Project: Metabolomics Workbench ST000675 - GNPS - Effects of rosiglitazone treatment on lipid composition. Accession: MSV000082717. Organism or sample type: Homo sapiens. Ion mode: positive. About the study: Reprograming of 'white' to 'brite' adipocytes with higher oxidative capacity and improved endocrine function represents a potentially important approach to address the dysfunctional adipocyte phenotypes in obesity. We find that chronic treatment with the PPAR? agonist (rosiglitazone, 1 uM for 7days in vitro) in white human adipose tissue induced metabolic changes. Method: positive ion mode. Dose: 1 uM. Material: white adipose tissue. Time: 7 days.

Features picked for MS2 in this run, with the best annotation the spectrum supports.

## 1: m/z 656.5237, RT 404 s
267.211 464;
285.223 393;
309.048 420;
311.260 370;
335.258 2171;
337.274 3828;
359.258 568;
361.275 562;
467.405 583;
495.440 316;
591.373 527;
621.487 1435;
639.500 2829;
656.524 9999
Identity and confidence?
diacylglycerol; DG 38:7; C41H66O5; [M+NH4]+.
Peaks: m/z 267.211 C20H27+; m/z 285.223 C20H29O+; m/z 311.260 C19H35O3+; m/z 335.258 C21H35O3+; m/z 337.274 C21H37O3+; m/z 359.258 C23H35O3+; m/z 361.275 C23H37O3+; m/z 495.440 C31H59O4+ (C10H11NO lost); m/z 621.487 C41H65O4+ (H2O + NH3 lost); m/z 639.500 C41H67O5+ (NH3 lost); m/z 656.524 C41H70NO5+ (precursor)

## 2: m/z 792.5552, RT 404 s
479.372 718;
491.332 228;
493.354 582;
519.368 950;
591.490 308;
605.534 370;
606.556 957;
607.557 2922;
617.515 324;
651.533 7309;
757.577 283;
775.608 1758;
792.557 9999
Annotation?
PE 40:6, C45H78NO8P, [M+H]+; phosphatidylethanolamine by its class-specific fragments.
Peaks: m/z 479.372 C29H51O5+; m/z 617.515 C39H69O5+ (C6H10NO3P lost); m/z 792.557 C45H79NO8P+ (precursor)

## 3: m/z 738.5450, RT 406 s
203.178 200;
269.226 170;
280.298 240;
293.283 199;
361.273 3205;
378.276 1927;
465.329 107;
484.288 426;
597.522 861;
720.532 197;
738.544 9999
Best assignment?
Likely formula C42H76NO7P ([M+H]+, ion C42H77NO7P+). Estimated probability 0.99.
Peaks: m/z 269.226 C20H29+; m/z 280.298 C19H38N+; m/z 293.283 C20H37O+; m/z 361.273 C23H37O3+; m/z 378.276 C19H41NO4P+; m/z 597.522 C40H69O3+ (C2H8NO4P lost); m/z 720.532 C42H75NO6P+ (H2O lost); m/z 738.544 C42H77NO7P+ (precursor)

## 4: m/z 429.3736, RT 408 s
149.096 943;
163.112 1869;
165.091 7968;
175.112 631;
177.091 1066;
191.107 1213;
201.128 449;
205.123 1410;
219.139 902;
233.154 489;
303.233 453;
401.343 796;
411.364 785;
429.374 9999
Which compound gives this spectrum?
The ion is C29H49O2+. Possibly formed in the source. Estimated probability 0.99.
Peaks: m/z 149.096 C10H13O+; m/z 163.112 C11H15O+; m/z 165.091 C10H13O2+; m/z 175.112 C12H15O+; m/z 177.091 C11H13O2+; m/z 191.107 C12H15O2+; m/z 201.128 C14H17O+; m/z 205.123 C13H17O2+; m/z 219.139 C14H19O2+; m/z 233.154 C15H21O2+ (C14H28 lost); m/z 303.233 C20H31O2+ (C9H18 lost); m/z 401.343 C27H45O2+ (C2H4 lost); m/z 411.364 C29H47O+ (H2O lost); m/z 429.374 C29H49O2+ (precursor)

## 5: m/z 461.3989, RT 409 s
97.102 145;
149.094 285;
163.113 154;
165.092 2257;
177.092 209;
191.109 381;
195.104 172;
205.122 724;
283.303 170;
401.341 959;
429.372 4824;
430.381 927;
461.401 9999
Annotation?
Likely formula C30H52O3 ([M+H]+, ion C30H53O3+). Estimated probability 0.91.
Structure candidates for C30H52O3 [M+H]+, most likely first: 25% COC1Cc2c(C)c(O)c(C)c(C)c2OC1(C)CCCC(C)CCCC(C)CCCC(C)C; 9% COCc1c(C)c(C)c(O)c2c1OC(C)(CCCC(C)CCCC(C)CCCC(C)C)CC2; 6% COC12OC(C)(CCCC(C)CCCC(C)CCCC(C)C)CCC1=C(C)C(=O)C(C)=C2C; 60% something else
Peaks: m/z 165.092 C10H13O2+; m/z 177.092 C11H13O2+; m/z 191.109 C12H15O2+; m/z 205.122 C13H17O2+; m/z 401.341 C27H45O2+ (C3H8O lost); m/z 429.372 C29H49O2+ (CH4O lost); m/z 461.401 C30H53O3+ (precursor)

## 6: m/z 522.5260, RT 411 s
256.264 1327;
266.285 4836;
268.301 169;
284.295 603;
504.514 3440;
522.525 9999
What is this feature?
The ion is C34H68NO2+. Estimated probability 1.00.
Peaks: m/z 256.264 C16H34NO+; m/z 266.285 C18H36N+; m/z 284.295 C18H38NO+; m/z 504.514 C34H66NO+ (H2O lost); m/z 522.525 C34H68NO2+ (precursor)

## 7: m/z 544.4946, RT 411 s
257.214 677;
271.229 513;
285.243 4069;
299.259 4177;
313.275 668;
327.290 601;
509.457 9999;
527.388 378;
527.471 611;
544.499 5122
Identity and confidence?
Fragments are those of a diacylglycerol. Mass fits DG 14:0_15:0, C32H62O5, as [M+NH4]+.
Peaks: m/z 271.229 C16H31O3+; m/z 285.243 C17H33O3+; m/z 299.259 C18H35O3+; m/z 313.275 C19H37O3+; m/z 327.290 C20H39O3+; m/z 509.457 C32H61O4+ (H2O + NH3 lost); m/z 527.471 C32H63O5+ (NH3 lost); m/z 544.499 C32H66NO5+ (precursor)

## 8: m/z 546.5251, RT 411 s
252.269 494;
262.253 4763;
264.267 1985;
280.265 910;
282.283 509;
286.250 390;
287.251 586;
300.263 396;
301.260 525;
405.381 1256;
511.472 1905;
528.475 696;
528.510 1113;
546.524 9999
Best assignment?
The ion is C36H68NO2+. Estimated probability 1.00.
Peaks: m/z 252.269 C17H34N+; m/z 262.253 C18H32N+; m/z 264.267 C18H34N+; m/z 280.265 C18H34NO+; m/z 546.524 C36H68NO2+ (precursor)

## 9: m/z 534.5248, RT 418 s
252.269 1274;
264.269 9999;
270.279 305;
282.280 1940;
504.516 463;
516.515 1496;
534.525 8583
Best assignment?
The ion is C35H68NO2+. Estimated probability 1.00.
Peaks: m/z 252.269 C17H34N+; m/z 264.269 C18H34N+; m/z 282.280 C18H36NO+; m/z 504.516 C34H66NO+ (CH2O lost); m/z 516.515 C35H66NO+ (H2O lost); m/z 534.525 C35H68NO2+ (precursor)

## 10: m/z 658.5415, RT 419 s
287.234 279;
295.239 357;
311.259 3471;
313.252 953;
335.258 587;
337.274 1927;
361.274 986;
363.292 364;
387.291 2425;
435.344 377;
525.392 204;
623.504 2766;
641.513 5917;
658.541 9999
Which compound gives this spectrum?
Lipid: DG 38:6 (C41H68O5, [M+NH4]+).
Peaks: m/z 311.259 C19H35O3+; m/z 313.252 C22H33O+; m/z 335.258 C21H35O3+; m/z 337.274 C21H37O3+; m/z 361.274 C23H37O3+; m/z 363.292 C23H39O3+; m/z 387.291 C25H39O3+; m/z 435.344 C27H47O4+; m/z 623.504 C41H67O4+ (H2O + NH3 lost); m/z 641.513 C41H69O5+ (NH3 lost); m/z 658.541 C41H72NO5+ (precursor)

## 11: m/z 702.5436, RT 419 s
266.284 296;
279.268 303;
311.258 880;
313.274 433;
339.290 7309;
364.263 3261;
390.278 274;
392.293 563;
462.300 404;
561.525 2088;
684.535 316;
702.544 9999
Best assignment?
Likely formula C39H76NO7P ([M+H]+, ion C39H77NO7P+). Estimated probability 1.00.
Peaks: m/z 266.284 C18H36N+; m/z 279.268 C19H35O+; m/z 311.258 C19H35O3+; m/z 313.274 C19H37O3+; m/z 339.290 C21H39O3+; m/z 392.293 C20H43NO4P+; m/z 462.300 C23H45NO6P+; m/z 561.525 C37H69O3+ (C2H8NO4P lost); m/z 684.535 C39H75NO6P+ (H2O lost); m/z 702.544 C39H77NO7P+ (precursor)

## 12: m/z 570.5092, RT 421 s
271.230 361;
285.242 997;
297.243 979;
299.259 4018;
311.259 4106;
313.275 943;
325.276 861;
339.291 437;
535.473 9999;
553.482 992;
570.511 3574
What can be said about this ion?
Level 3: DG 15:0_16:1 | C34H64O5 | [M+NH4]+.
Peaks: m/z 285.242 C17H33O3+; m/z 297.243 C18H33O3+; m/z 299.259 C18H35O3+; m/z 311.259 C19H35O3+; m/z 313.275 C19H37O3+; m/z 325.276 C20H37O3+; m/z 339.291 C21H39O3+; m/z 535.473 C34H63O4+ (H2O + NH3 lost); m/z 553.482 C34H65O5+ (NH3 lost); m/z 570.511 C34H68NO5+ (precursor)

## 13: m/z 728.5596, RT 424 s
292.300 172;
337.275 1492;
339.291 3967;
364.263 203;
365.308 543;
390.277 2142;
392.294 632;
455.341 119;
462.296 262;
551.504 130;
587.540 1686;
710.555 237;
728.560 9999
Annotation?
Likely formula C41H78NO7P ([M+H]+, ion C41H79NO7P+). Estimated probability 0.99.
Peaks: m/z 292.300 C20H38N+; m/z 337.275 C21H37O3+; m/z 339.291 C21H39O3+; m/z 462.296 C23H45NO6P+; m/z 587.540 C39H71O3+ (C2H8NO4P lost); m/z 710.555 C41H77NO6P+ (H2O lost); m/z 728.560 C41H79NO7P+ (precursor)

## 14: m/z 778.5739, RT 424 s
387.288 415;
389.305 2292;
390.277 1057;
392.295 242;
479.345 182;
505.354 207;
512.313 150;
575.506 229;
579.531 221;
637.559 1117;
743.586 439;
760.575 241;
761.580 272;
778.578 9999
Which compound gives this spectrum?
Likely formula C45H80NO7P ([M+H]+, ion C45H81NO7P+). Likely class: Glycerophospholipids. Estimated probability 0.94.
Peaks: m/z 387.288 C25H39O3+; m/z 389.305 C25H41O3+; m/z 512.313 C27H47NO6P+; m/z 575.506 C37H67O4+; m/z 637.559 C43H73O3+ (C2H8NO4P lost); m/z 778.578 C45H81NO7P+ (precursor)

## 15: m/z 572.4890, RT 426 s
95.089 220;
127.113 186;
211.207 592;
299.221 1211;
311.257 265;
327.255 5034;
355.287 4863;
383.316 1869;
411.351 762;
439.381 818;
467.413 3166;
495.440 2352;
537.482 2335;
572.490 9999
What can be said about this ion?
The ion is C33H66NO6+. Estimated probability 1.00.
Peaks: m/z 211.207 C14H27O+; m/z 299.221 C17H31O4+; m/z 311.257 C19H35O3+; m/z 327.255 C19H35O4+; m/z 355.287 C21H39O4+; m/z 383.316 C23H43O4+ (C10H23NO2 lost); m/z 411.351 C25H47O4+ (C8H19NO2 lost); m/z 439.381 C27H51O4+ (C6H15NO2 lost); m/z 495.440 C31H59O4+ (C2H7NO2 lost); m/z 572.490 C33H66NO6+ (precursor)

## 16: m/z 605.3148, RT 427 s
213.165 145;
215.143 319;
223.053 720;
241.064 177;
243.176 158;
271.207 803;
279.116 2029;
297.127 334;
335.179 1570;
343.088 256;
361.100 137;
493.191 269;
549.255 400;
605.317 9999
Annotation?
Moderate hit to Bis (2,4-di-tert-butylphenyl) pentaerythritol diphosphite, CC(C)(C)c1ccc(OP2OCC3(CO2)COP(Oc2ccc(C(C)(C)C)cc2C(C)(C)C)OC3)c(C(C)(C)C)c1; C33H50O6P2 as [M+H]+. The formula is firmer than the structure.
Peaks: m/z 213.165 C16H21+; m/z 215.143 C15H19O+; m/z 243.176 C17H23O+; m/z 271.207 C19H27O+; m/z 335.179 C19H28O3P+; m/z 605.317 C33H51O6P2+ (precursor)

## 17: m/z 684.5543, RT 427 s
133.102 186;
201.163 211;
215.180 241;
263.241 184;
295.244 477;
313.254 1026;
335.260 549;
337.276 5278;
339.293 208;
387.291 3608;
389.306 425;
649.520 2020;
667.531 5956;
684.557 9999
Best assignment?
DG 18:2_22:5, C43H70O5, [M+NH4]+; diacylglycerol by its class-specific fragments.
Peaks: m/z 215.180 C16H23+; m/z 295.244 C22H31+; m/z 313.254 C22H33O+; m/z 335.260 C21H35O3+; m/z 337.276 C21H37O3+; m/z 387.291 C25H39O3+; m/z 389.306 C25H41O3+; m/z 649.520 C43H69O4+ (H2O + NH3 lost); m/z 667.531 C43H71O5+ (NH3 lost); m/z 684.557 C43H74NO5+ (precursor)

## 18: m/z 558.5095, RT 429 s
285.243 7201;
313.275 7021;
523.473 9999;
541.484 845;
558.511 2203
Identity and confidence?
Fragments are those of a diacylglycerol. Mass fits DG 14:0_16:0, C33H64O5, as [M+NH4]+.
Peaks: m/z 285.243 C17H33O3+; m/z 313.275 C19H37O3+; m/z 523.473 C33H63O4+ (H2O + NH3 lost); m/z 541.484 C33H65O5+ (NH3 lost); m/z 558.511 C33H68NO5+ (precursor)

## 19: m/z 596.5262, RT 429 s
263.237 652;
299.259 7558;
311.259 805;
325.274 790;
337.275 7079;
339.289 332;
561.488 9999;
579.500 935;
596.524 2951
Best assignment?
Level 3: DG 15:0_18:2 | C36H66O5 | [M+NH4]+.
Peaks: m/z 263.237 C18H31O+; m/z 299.259 C18H35O3+; m/z 311.259 C19H35O3+; m/z 325.274 C20H37O3+; m/z 337.275 C21H37O3+; m/z 561.488 C36H65O4+ (H2O + NH3 lost); m/z 579.500 C36H67O5+ (NH3 lost); m/z 596.524 C36H70NO5+ (precursor)

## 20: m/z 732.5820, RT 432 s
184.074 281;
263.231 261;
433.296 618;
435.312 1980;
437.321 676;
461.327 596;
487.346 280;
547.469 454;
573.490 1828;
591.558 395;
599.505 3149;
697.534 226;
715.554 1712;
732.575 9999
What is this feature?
No confident match or formula.
